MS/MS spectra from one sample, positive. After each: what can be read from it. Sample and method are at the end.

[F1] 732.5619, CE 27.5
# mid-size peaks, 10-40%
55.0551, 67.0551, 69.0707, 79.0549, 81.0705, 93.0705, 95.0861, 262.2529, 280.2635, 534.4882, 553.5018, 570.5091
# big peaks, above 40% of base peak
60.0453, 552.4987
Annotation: C40H78NO10+; most likely C40H77NO10 as [M+H]+. No structure assigned. Likely class: Sphingolipids.
Peaks: 55.0551 C4H7+; 60.0453 C2H6NO+; 67.0551 C5H7+; 69.0707 C5H9+; 79.0549 C6H7+; 81.0705 C6H9+; 93.0705 C7H9+; 95.0861 C7H11+; 262.2529 C18H32N+; 280.2635 C18H34NO+; 534.4882 C34H64NO3+; 552.4987 C34H66NO4+; 570.5091 C34H68NO5+

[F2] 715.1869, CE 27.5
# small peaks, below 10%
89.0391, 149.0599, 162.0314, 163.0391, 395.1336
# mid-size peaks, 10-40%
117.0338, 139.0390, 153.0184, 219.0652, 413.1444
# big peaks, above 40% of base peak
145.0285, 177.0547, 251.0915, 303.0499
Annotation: Ion C34H35O17+; neutral C34H34O17, RDBE 18; structure open.
Peaks: 89.0391 C7H5+; 117.0338 C8H5O+; 139.0390 C7H7O3+; 145.0285 C9H5O2+; 149.0599 C9H9O2+; 153.0184 C7H5O4+; 163.0391 C9H7O3+; 177.0547 C10H9O3+; 219.0652 C12H11O4+; 251.0915 C13H15O5+; 303.0499 C15H11O7+; 395.1336 C19H23O9+; 413.1444 C19H25O10+

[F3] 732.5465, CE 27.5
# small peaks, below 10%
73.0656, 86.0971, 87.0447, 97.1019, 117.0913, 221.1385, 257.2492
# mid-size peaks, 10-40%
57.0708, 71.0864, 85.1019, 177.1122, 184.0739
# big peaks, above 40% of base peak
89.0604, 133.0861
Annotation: C36H78NO13+; most likely C36H74O13 as [M+NH4]+. No structure assigned. Likely class: Organooxygen compounds.
Peaks: 57.0708 C4H9+; 71.0864 C5H11+; 73.0656 C4H9O+; 85.1019 C6H13+; 87.0447 C4H7O2+; 89.0604 C4H9O2+; 97.1019 C7H13+; 117.0913 C6H13O2+; 133.0861 C6H13O3+; 177.1122 C8H17O4+; 184.0739 C9H12O4+•; 221.1385 C10H21O5+
Candidates for C36H74O13 [M+NH4]+, with the chance of each: CCCCCCCCCCCCOCCOCCOCCOCCOCCOCCOCCOCCOCCOCCOCCOCCO: 0.46; other: 0.54

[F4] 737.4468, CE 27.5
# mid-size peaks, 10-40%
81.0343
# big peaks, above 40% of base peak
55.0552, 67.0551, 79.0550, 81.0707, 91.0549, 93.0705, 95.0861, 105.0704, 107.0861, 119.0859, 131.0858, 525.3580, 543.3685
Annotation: Ion formula C40H65O12+; adduct and structure open.
Peaks: 55.0552 C4H7+; 67.0551 C5H7+; 79.0550 C6H7+; 81.0343 C5H5O+; 81.0707 C6H9+; 91.0549 C7H7+; 93.0705 C7H9+; 95.0861 C7H11+; 105.0704 C8H9+; 107.0861 C8H11+; 119.0859 C9H11+; 131.0858 C10H11+; 525.3580 C33H49O5+; 543.3685 C33H51O6+

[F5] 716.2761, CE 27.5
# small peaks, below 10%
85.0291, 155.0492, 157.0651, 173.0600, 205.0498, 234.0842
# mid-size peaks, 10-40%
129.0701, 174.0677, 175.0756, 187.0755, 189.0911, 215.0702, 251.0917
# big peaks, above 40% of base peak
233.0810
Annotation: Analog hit: Clemastanin B | COc1cc(CC2COC(c3ccc(OC4OC(CO)C(O)C(O)C4O)c(OC)c3)C2CO)ccc1OC1OC(CO)C(O)C(O)C1O | [M+NH4]+ | delta +13.9793 | +O -H2. (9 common, 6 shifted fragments) That gives C32H42O17 ([M+NH4]+). Reads as CH2 oxidized to a carbonyl. The link is tentative.
Peaks: 85.0291 C4H5O2+; 129.0701 C10H9+; 155.0492 C11H7O+; 157.0651 C11H9O+; 173.0600 C11H9O2+; 174.0677 C11H10O2+•; 175.0756 C11H11O2+; 187.0755 C12H11O2+; 189.0911 C12H13O2+; 215.0702 C13H11O3+; 233.0810 C13H13O4+; 251.0917 C13H15O5+

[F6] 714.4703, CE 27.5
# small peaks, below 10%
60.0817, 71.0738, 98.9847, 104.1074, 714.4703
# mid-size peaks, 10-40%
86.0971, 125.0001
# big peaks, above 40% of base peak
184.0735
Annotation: Ion formula C38H69NO9P+; adduct and structure open. Likely class: Glycerophospholipids.
Peaks: 60.0817 C3H10N+; 86.0971 C5H12N+; 125.0001 C2H6O4P+; 184.0735 C5H15NO4P+; 714.4703 C38H69NO9P+ precursor

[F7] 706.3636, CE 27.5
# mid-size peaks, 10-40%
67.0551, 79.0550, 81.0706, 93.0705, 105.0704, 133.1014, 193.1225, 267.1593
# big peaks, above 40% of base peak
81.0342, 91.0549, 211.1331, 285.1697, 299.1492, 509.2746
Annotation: C33H56NO15+; most likely C33H52O15 as [M+NH4]+. No structure assigned.
Peaks: 67.0551 C5H7+; 79.0550 C6H7+; 81.0342 C5H5O+; 81.0706 C6H9+; 91.0549 C7H7+; 93.0705 C7H9+; 105.0704 C8H9+; 133.1014 C10H13+; 193.1225 C12H17O2+; 211.1331 C12H19O3+; 267.1593 C15H23O4+; 285.1697 C15H25O5+; 299.1492 C15H23O6+; 509.2746 C27H41O9+

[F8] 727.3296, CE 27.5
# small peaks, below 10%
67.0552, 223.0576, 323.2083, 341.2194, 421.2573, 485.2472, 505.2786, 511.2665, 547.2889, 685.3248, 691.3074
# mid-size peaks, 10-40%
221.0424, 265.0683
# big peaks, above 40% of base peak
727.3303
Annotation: Unassigned.

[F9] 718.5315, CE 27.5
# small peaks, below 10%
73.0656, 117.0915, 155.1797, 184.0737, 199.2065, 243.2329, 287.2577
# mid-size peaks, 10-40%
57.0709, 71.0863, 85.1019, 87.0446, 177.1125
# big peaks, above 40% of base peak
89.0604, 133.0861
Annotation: C35H76NO13+; most likely C35H72O13 as [M+NH4]+. No structure assigned. Likely class: Organooxygen compounds.
Peaks: 57.0709 C4H9+; 71.0863 C5H11+; 73.0656 C4H9O+; 85.1019 C6H13+; 87.0446 C4H7O2+; 89.0604 C4H9O2+; 117.0915 C6H13O2+; 133.0861 C6H13O3+; 177.1125 C8H17O4+; 199.2065 C13H27O+; 243.2329 C15H31O2+
Candidates for C35H72O13 [M+NH4]+, with the chance of each: CCCCCCCCCCCOCCOCCOCCOCCOCCOCCOCCOCCOCCOCCOCCOCCO: 0.48; other: 0.52

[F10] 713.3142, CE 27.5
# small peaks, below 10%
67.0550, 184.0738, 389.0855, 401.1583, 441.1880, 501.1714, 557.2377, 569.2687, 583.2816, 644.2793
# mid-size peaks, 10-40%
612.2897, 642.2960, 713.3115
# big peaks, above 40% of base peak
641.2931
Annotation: No confident match or formula.

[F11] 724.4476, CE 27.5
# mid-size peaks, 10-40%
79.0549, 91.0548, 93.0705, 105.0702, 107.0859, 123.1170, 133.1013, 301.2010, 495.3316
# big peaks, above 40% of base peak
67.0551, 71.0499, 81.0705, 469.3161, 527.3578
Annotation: C35H66NO14+; most likely C35H62O14 as [M+NH4]+. No structure assigned.
Peaks: 67.0551 C5H7+; 71.0499 C4H7O+; 79.0549 C6H7+; 81.0705 C6H9+; 91.0548 C7H7+; 93.0705 C7H9+; 105.0702 C8H9+; 107.0859 C8H11+; 123.1170 C9H15+; 133.1013 C10H13+; 301.2010 C16H29O5+; 469.3161 C26H45O7+; 527.3578 C29H51O8+

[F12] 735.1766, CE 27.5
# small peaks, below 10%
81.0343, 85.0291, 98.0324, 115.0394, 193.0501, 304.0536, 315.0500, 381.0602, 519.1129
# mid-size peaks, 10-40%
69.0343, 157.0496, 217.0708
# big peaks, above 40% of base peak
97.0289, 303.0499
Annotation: Tentative composition C33H35O19+.
Peaks: 69.0343 C4H5O+; 85.0291 C4H5O2+; 97.0289 C5H5O2+; 157.0496 C7H9O4+; 217.0708 C9H13O6+; 303.0499 C15H11O7+; 315.0500 C16H11O7+; 381.0602 C20H13O8+

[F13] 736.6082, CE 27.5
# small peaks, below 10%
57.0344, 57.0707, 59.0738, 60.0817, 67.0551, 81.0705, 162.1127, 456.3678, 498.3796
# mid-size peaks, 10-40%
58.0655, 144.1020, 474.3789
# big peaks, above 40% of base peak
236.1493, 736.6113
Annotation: Lipid: DGTS 34:2 (C44H81NO7, [M+H]+).
Peaks: 57.0344 C3H5O+; 57.0707 C4H9+; 58.0655 C3H8N+; 67.0551 C5H7+; 81.0705 C6H9+; 144.1020 C7H14NO2+; 162.1127 C7H16NO3+; 236.1493 C10H22NO5+; 456.3678 C26H50NO5+; 474.3789 C26H52NO6+; 498.3796 C28H52NO6+; 736.6113 C44H82NO7+ precursor

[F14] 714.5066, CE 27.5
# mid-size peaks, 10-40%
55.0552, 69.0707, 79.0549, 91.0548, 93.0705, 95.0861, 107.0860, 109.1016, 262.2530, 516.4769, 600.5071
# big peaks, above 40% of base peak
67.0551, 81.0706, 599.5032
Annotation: Ion formula C39H73NO8P+; adduct and structure open. Likely class: Glycerophospholipids.
Peaks: 55.0552 C4H7+; 67.0551 C5H7+; 69.0707 C5H9+; 79.0549 C6H7+; 81.0706 C6H9+; 91.0548 C7H7+; 93.0705 C7H9+; 95.0861 C7H11+; 107.0860 C8H11+; 109.1016 C8H13+; 262.2530 C18H32N+; 516.4769 C34H62NO2+

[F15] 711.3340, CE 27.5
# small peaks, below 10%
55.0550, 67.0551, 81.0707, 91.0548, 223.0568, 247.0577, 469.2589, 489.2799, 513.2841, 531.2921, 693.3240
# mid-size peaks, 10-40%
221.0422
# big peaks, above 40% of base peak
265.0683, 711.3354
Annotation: No confident match or formula.

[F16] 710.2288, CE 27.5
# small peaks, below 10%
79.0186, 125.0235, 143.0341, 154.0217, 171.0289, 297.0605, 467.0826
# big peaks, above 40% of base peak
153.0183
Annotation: C32H40NO17+; most likely C32H36O17 as [M+NH4]+. No structure assigned.
Peaks: 143.0341 C6H7O4+; 153.0183 C7H5O4+; 297.0605 C13H13O8+; 467.0826 C20H19O13+

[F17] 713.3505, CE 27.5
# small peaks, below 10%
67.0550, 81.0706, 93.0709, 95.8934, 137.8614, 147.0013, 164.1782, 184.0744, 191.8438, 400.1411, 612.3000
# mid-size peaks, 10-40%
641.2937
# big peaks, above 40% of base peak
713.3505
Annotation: No annotation.

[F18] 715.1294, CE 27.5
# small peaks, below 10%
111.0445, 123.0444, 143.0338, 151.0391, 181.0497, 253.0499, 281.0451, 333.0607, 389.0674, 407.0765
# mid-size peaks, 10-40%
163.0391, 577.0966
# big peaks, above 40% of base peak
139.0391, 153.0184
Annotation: C36H27O16+; most likely C36H26O16 as [M+H]+. No structure assigned.
Peaks: 111.0445 C6H7O2+; 139.0391 C7H7O3+; 151.0391 C8H7O3+; 153.0184 C7H5O4+; 163.0391 C9H7O3+; 253.0499 C15H9O4+; 281.0451 C16H9O5+; 333.0607 C16H13O8+; 407.0765 C22H15O8+
Candidates, with the chance of each: O=C(OC1Cc2c(O)cc(O)cc2OC1c1cc(O)c(O)c2c1C1C(C3Oc4cc(O)cc(O)c4CC3O)=CC(=O)C1(O)O2)c1cc(O)c(O)c(O)c1 as [M+H-H2O]+: 0.06; O=C(OC1Cc2c(O)cc(O)cc2OC1c1cc(O)c(O)c2c(=O)c(O)c(C3Oc4cc(O)cc(O)c4CC3=O)ccc12)c1cc(O)c(O)c(O)c1 as [M+H]+ (in silico): 0.04; other: 0.90

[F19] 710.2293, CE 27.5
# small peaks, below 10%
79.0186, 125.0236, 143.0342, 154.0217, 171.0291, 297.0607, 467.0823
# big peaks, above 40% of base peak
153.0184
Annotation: C32H40NO17+; most likely C32H36O17 as [M+NH4]+. No structure assigned.
Peaks: 143.0342 C6H7O4+; 153.0184 C7H5O4+; 297.0607 C13H13O8+; 467.0823 C20H19O13+

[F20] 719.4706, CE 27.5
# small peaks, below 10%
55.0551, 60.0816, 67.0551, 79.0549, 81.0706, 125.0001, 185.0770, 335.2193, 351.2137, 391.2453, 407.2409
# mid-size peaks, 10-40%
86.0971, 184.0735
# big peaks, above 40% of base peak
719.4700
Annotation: No annotation.

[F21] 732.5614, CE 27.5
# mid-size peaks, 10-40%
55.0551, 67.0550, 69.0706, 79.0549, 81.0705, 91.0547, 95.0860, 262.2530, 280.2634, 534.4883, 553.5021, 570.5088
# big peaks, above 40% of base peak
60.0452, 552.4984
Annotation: C40H78NO10+; most likely C40H77NO10 as [M+H]+. No structure assigned. Likely class: Sphingolipids.
Peaks: 55.0551 C4H7+; 60.0452 C2H6NO+; 67.0550 C5H7+; 69.0706 C5H9+; 79.0549 C6H7+; 81.0705 C6H9+; 91.0547 C7H7+; 95.0860 C7H11+; 262.2530 C18H32N+; 280.2634 C18H34NO+; 534.4883 C34H64NO3+; 552.4984 C34H66NO4+; 570.5088 C34H68NO5+

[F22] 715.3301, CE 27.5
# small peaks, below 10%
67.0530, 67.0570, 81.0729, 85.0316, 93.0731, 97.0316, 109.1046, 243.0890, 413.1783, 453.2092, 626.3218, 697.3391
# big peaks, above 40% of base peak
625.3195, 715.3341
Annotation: No confident match or formula.

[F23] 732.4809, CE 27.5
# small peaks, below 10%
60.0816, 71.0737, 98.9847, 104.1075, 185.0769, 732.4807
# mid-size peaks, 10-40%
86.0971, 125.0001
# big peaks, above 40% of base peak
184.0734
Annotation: Unknown.

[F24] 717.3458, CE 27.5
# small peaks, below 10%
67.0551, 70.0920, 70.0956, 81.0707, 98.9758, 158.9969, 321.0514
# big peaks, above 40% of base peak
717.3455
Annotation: Unknown.

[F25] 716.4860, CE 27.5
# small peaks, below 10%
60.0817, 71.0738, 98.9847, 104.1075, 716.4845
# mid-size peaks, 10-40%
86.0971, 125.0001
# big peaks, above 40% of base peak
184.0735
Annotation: Unassigned.

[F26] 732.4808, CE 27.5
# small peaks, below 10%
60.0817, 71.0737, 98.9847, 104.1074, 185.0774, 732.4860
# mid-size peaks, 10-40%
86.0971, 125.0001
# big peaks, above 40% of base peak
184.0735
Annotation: No confident match or formula.

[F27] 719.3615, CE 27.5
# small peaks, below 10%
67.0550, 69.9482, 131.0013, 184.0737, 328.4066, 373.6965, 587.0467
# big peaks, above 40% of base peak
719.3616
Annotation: No annotation.

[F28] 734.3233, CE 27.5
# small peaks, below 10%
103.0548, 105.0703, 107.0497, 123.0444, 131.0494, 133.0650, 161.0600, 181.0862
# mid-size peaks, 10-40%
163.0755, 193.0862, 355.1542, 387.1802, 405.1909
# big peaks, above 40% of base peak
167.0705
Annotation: C33H52NO17+; most likely C33H48O17 as [M+NH4]+. No structure assigned. Likely class: Lignan glycosides.
Peaks: 105.0703 C8H9+; 107.0497 C7H7O+; 123.0444 C7H7O2+; 131.0494 C9H7O+; 133.0650 C9H9O+; 161.0600 C10H9O2+; 163.0755 C10H11O2+; 167.0705 C9H11O3+; 181.0862 C10H13O3+; 193.0862 C11H13O3+; 355.1542 C21H23O5+; 387.1802 C22H27O6+; 405.1909 C22H29O7+

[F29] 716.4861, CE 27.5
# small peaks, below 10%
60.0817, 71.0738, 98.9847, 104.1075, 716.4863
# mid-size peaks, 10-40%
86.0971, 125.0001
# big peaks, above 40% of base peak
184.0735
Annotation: Unassigned.

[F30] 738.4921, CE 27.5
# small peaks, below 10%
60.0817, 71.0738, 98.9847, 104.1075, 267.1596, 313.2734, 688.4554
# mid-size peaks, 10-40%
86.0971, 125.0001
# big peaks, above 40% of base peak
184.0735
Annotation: Unknown.

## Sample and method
Species named by the depositors: Persicaria chinensis
MS platform: Q Exactive
Dataset: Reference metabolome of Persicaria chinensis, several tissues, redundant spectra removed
